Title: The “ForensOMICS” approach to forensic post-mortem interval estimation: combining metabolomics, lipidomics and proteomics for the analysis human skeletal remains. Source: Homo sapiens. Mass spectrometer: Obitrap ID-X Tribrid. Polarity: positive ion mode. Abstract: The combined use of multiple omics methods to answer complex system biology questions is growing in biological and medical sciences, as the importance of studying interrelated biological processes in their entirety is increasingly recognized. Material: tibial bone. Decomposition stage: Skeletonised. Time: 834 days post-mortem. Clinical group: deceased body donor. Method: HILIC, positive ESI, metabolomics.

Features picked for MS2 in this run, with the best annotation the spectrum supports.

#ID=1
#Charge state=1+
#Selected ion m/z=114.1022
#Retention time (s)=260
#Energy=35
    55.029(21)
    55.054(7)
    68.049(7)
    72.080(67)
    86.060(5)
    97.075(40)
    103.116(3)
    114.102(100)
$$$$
Likely formula C5H11N3 ([M+H]+, ion C5H12N3+).
Peak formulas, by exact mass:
m/z 55.029 C2H3N2+
m/z 55.054 C4H7+
m/z 68.049 C4H6N+
m/z 72.080 C4H10N+
m/z 97.075 C5H9N2+
m/z 114.102 precursor
Ranked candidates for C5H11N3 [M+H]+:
2-but-3-enylguanidine, C=CCCN=C(N)N, p=5%
pyrrolidine-1-carboximidamide, N=C(N)N1CCCC1, p=5%
4,5,6,7-tetrahydro-1H-1,3-diazepin-2-amine, NC1=NCCCCN1, p=3%
not listed, p=87%

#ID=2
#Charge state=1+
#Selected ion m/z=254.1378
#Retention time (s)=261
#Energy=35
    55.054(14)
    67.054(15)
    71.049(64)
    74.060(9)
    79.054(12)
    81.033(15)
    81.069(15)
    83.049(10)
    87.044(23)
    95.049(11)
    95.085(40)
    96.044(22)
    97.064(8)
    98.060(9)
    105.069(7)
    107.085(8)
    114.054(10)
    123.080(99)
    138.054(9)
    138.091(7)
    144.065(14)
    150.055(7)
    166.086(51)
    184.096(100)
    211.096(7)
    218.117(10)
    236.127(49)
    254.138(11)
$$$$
Composition C13H20NO4+; not identified further.
Peak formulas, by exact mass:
m/z 55.054 C4H7+
m/z 67.054 C5H7+
m/z 71.049 C4H7O+
m/z 74.060 C3H8NO+
m/z 79.054 C6H7+
m/z 81.033 C5H5O+
m/z 81.069 C6H9+
m/z 83.049 C5H7O+
m/z 87.044 C4H7O2+
m/z 95.049 C6H7O+
m/z 95.085 C7H11+
m/z 96.044 C5H6NO+
m/z 97.064 C6H9O+
m/z 98.060 C5H8NO+
m/z 105.069 C8H9+
m/z 107.085 C8H11+
m/z 114.054 C5H8NO2+
m/z 123.080 C8H11O+
m/z 138.054 C7H8NO2+
m/z 138.091 C8H12NO+
m/z 144.065 C6H10NO3+
m/z 150.055 C8H8NO2+
m/z 166.086 C9H12NO2+
m/z 184.096 C9H14NO3+
m/z 211.096 C11H15O4+
m/z 218.117 C13H16NO2+
m/z 236.127 C13H18NO3+
m/z 254.138 precursor

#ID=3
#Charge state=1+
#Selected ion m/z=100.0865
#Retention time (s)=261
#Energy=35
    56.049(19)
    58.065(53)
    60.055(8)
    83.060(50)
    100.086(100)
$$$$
Composition C4H10N3+; not identified further.
Peak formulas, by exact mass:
m/z 56.049 C3H6N+
m/z 58.065 C3H8N+
m/z 83.060 C4H7N2+
m/z 100.086 precursor

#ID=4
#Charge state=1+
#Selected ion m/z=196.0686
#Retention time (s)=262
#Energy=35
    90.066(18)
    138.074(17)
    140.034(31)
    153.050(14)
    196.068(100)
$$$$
Composition C6H11N3NaO3+; not identified further. Another ion of the same compound would help confirm this.
Peak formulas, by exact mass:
m/z 140.034 C6H6NO3+
m/z 196.068 precursor

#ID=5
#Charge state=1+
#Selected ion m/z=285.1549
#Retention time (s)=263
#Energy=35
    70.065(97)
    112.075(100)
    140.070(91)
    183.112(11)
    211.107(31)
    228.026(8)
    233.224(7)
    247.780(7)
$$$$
Likely formula C12H20N4O4 ([M+H]+, ion C12H21N4O4+).
Peak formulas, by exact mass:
m/z 70.065 C4H8N+
m/z 112.075 C6H10NO+
m/z 140.070 C7H10NO2+
m/z 183.112 C9H15N2O2+
m/z 211.107 C10H15N2O3+
Ranked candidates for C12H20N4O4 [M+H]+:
CC(=O)N1CCCC1C(=O)NC(C)C(=O)NCC(N)=O (in silico), p=23%
not listed, p=77%

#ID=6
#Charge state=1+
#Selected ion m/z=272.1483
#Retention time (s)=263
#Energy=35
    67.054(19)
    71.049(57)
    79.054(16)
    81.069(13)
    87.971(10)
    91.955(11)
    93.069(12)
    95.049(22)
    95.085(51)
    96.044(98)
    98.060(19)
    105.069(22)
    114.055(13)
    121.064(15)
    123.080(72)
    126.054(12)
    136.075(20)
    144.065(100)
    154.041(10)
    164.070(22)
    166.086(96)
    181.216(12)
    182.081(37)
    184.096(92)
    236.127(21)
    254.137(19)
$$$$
Composition C13H22NO5+; not identified further.
Peak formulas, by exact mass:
m/z 67.054 C5H7+
m/z 71.049 C4H7O+
m/z 79.054 C6H7+
m/z 81.069 C6H9+
m/z 93.069 C7H9+
m/z 95.049 C6H7O+
m/z 95.085 C7H11+
m/z 96.044 C5H6NO+
m/z 98.060 C5H8NO+
m/z 105.069 C8H9+
m/z 114.055 C5H8NO2+
m/z 121.064 C8H9O+
m/z 123.080 C8H11O+
m/z 126.054 C6H8NO2+
m/z 136.075 C8H10NO+
m/z 144.065 C6H10NO3+
m/z 154.041 C11H6O+•
m/z 166.086 C9H12NO2+
m/z 182.081 C9H12NO3+
m/z 184.096 C9H14NO3+
m/z 236.127 C13H18NO3+
m/z 254.137 C13H20NO4+

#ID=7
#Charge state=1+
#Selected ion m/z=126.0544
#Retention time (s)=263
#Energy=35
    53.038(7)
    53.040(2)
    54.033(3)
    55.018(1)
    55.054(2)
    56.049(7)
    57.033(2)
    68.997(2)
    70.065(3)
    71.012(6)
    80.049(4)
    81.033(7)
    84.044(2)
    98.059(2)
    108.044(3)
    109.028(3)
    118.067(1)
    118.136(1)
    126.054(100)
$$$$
Composition C6H8NO2+; not identified further.
Peak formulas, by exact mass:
m/z 53.038 C4H5+
m/z 54.033 C3H4N+
m/z 55.018 C3H3O+
m/z 55.054 C4H7+
m/z 56.049 C3H6N+
m/z 57.033 C3H5O+
m/z 68.997 C3HO2+
m/z 70.065 C4H8N+
m/z 71.012 C3H3O2+
m/z 80.049 C5H6N+
m/z 81.033 C5H5O+
m/z 84.044 C4H6NO+
m/z 98.059 C5H8NO+
m/z 108.044 C6H6NO+
m/z 109.028 C6H5O2+
m/z 126.054 precursor

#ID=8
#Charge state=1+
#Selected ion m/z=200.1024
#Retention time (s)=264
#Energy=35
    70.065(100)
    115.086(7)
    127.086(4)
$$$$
Likely formula C8H13N3O3 ([M+H]+, ion C8H14N3O3+). Class: Carboxylic acids and derivatives.
Peak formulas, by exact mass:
m/z 70.065 C4H8N+
m/z 115.086 C5H11N2O+
Ranked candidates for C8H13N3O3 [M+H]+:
1-(2-formamidoacetyl)pyrrolidine-2-carboxamide, NC(=O)C1CCCN1C(=O)CNC=O, p=42%
not listed, p=58%

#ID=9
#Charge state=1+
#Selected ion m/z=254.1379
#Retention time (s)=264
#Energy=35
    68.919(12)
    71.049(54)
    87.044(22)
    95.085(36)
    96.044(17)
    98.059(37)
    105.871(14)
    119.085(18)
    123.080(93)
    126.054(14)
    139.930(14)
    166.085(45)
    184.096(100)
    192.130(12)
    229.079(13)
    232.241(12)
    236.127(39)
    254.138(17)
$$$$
Composition C13H20NO4+; not identified further.
Peak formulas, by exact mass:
m/z 71.049 C4H7O+
m/z 87.044 C4H7O2+
m/z 95.085 C7H11+
m/z 96.044 C5H6NO+
m/z 98.059 C5H8NO+
m/z 119.085 C9H11+
m/z 123.080 C8H11O+
m/z 126.054 C6H8NO2+
m/z 166.085 C9H12NO2+
m/z 184.096 C9H14NO3+
m/z 236.127 C13H18NO3+
m/z 254.138 precursor

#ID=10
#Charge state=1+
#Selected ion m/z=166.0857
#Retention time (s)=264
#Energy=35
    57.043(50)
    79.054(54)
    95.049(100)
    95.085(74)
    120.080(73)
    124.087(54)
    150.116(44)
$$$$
Composition C9H12NO2+; not identified further.
Peak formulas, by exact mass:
m/z 79.054 C6H7+
m/z 95.049 C6H7O+
m/z 95.085 C7H11+
m/z 120.080 C8H10N+

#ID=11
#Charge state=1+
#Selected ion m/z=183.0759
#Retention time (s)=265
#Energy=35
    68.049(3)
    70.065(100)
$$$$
Likely formula C8H10N2O3 ([M+H]+, ion C8H11N2O3+).
Peak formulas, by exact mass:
m/z 70.065 C4H8N+

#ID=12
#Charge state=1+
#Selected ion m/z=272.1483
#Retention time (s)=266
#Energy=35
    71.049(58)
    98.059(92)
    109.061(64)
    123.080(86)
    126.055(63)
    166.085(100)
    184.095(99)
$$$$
Tentative composition C13H22NO5+.
Peak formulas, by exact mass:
m/z 71.049 C4H7O+
m/z 98.059 C5H8NO+
m/z 123.080 C8H11O+
m/z 126.055 C6H8NO2+
m/z 166.085 C9H12NO2+
m/z 184.095 C9H14NO3+

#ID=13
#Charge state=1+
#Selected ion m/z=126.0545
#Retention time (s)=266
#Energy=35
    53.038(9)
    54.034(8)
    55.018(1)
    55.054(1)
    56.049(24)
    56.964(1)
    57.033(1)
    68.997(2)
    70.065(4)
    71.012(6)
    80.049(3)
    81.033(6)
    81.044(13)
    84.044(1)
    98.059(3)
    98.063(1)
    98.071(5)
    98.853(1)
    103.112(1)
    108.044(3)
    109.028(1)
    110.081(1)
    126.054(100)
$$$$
Likely formula C6H7NO2 ([M+H]+, ion C6H8NO2+).
Peak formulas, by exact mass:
m/z 53.038 C4H5+
m/z 54.034 C3H4N+
m/z 55.018 C3H3O+
m/z 55.054 C4H7+
m/z 56.049 C3H6N+
m/z 57.033 C3H5O+
m/z 68.997 C3HO2+
m/z 70.065 C4H8N+
m/z 71.012 C3H3O2+
m/z 80.049 C5H6N+
m/z 81.033 C5H5O+
m/z 84.044 C4H6NO+
m/z 98.059 C5H8NO+
m/z 108.044 C6H6NO+
m/z 109.028 C6H5O2+
m/z 126.054 precursor
Ranked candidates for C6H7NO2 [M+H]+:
2-methyl-4H-1,4-oxazepin-5-one, CC1=CNC(=O)C=CO1, p=6%
Cc1occc(=O)c1N (in silico), p=4%
Cc1c(N)occc1=O (in silico), p=3%
not listed, p=87%

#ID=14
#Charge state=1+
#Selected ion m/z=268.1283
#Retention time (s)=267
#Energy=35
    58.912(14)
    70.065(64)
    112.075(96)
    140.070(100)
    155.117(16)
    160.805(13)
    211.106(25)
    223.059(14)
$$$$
Tentative composition C12H18N3O4+.
Peak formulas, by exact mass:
m/z 70.065 C4H8N+
m/z 112.075 C6H10NO+
m/z 140.070 C7H10NO2+
m/z 155.117 C8H15N2O+
m/z 211.106 C10H15N2O3+

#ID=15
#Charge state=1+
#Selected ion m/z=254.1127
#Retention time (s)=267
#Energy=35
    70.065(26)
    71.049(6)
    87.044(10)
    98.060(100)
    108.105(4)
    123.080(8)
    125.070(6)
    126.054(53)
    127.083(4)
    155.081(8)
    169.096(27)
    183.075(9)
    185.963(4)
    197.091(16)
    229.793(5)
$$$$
Composition C11H16N3O4+; not identified further.
Peak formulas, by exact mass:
m/z 70.065 C4H8N+
m/z 71.049 C4H7O+
m/z 87.044 C4H7O2+
m/z 98.060 C5H8NO+
m/z 123.080 C8H11O+
m/z 125.070 C6H9N2O+
m/z 126.054 C6H8NO2+
m/z 155.081 C7H11N2O2+
m/z 169.096 C8H13N2O2+
m/z 183.075 C8H11N2O3+
m/z 197.091 C9H13N2O3+

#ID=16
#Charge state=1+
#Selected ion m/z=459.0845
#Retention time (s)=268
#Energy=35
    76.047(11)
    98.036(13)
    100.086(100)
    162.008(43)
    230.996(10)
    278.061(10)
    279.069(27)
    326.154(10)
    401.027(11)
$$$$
No confident match or formula.

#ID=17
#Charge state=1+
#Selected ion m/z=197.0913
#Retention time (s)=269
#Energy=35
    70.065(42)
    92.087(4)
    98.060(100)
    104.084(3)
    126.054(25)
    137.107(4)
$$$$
Composition C9H13N2O3+; not identified further.
Peak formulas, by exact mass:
m/z 70.065 C4H8N+
m/z 98.060 C5H8NO+
m/z 126.054 C6H8NO2+

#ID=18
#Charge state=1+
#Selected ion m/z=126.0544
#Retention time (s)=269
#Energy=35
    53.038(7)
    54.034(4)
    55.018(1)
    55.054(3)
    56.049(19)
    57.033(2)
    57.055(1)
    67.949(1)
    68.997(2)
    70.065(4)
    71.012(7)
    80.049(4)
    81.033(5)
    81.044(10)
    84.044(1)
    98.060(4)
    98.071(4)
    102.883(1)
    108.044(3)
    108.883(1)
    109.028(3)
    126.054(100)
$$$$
Likely formula C6H7NO2 ([M+H]+, ion C6H8NO2+).
Peak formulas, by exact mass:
m/z 53.038 C4H5+
m/z 54.034 C3H4N+
m/z 55.018 C3H3O+
m/z 55.054 C4H7+
m/z 56.049 C3H6N+
m/z 57.033 C3H5O+
m/z 68.997 C3HO2+
m/z 70.065 C4H8N+
m/z 71.012 C3H3O2+
m/z 80.049 C5H6N+
m/z 81.033 C5H5O+
m/z 84.044 C4H6NO+
m/z 98.060 C5H8NO+
m/z 108.044 C6H6NO+
m/z 109.028 C6H5O2+
m/z 126.054 precursor
Ranked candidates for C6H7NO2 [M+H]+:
2-methyl-4H-1,4-oxazepin-5-one, CC1=CNC(=O)C=CO1, p=6%
Cc1occc(=O)c1N (in silico), p=4%
Cc1c(N)occc1=O (in silico), p=3%
not listed, p=87%

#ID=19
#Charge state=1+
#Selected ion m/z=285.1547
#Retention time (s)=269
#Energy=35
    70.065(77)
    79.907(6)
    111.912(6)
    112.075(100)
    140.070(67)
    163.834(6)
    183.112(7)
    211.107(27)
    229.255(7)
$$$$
Likely formula C12H20N4O4 ([M+H]+, ion C12H21N4O4+).
Peak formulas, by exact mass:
m/z 70.065 C4H8N+
m/z 112.075 C6H10NO+
m/z 140.070 C7H10NO2+
m/z 183.112 C9H15N2O2+
m/z 211.107 C10H15N2O3+
Ranked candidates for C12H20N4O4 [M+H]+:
CC(=O)N1CCCC1C(=O)NC(C)C(=O)NCC(N)=O (in silico), p=23%
not listed, p=77%

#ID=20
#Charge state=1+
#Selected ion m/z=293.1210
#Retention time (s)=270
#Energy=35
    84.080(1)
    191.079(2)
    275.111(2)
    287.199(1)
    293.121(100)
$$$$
Composition C11H18N4NaO4+; not identified further.
Peak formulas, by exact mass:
m/z 84.080 C5H10N+
m/z 191.079 C8H12N2NaO2+
m/z 275.111 C11H16N4NaO3+
m/z 293.121 precursor
Ranked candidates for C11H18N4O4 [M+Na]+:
CC(C)(NC(=O)C1CCC(=O)N1)C(=O)NCC(N)=O (in silico), p=10%
not listed, p=90%

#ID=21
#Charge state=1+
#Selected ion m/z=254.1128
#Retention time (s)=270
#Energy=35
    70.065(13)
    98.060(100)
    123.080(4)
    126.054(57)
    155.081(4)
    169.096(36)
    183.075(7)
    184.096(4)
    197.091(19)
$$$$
Composition C11H16N3O4+; not identified further.
Peak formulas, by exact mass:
m/z 70.065 C4H8N+
m/z 98.060 C5H8NO+
m/z 126.054 C6H8NO2+
m/z 155.081 C7H11N2O2+
m/z 169.096 C8H13N2O2+
m/z 183.075 C8H11N2O3+
m/z 197.091 C9H13N2O3+

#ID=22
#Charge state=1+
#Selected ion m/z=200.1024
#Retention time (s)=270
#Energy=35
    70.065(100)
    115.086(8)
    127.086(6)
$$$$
Likely formula C8H13N3O3 ([M+H]+, ion C8H14N3O3+).
Peak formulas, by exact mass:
m/z 70.065 C4H8N+
m/z 115.086 C5H11N2O+
m/z 127.086 C6H11N2O+
Ranked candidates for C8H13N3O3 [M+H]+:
1-(2-formamidoacetyl)pyrrolidine-2-carboxamide, NC(=O)C1CCCN1C(=O)CNC=O, p=42%
not listed, p=58%
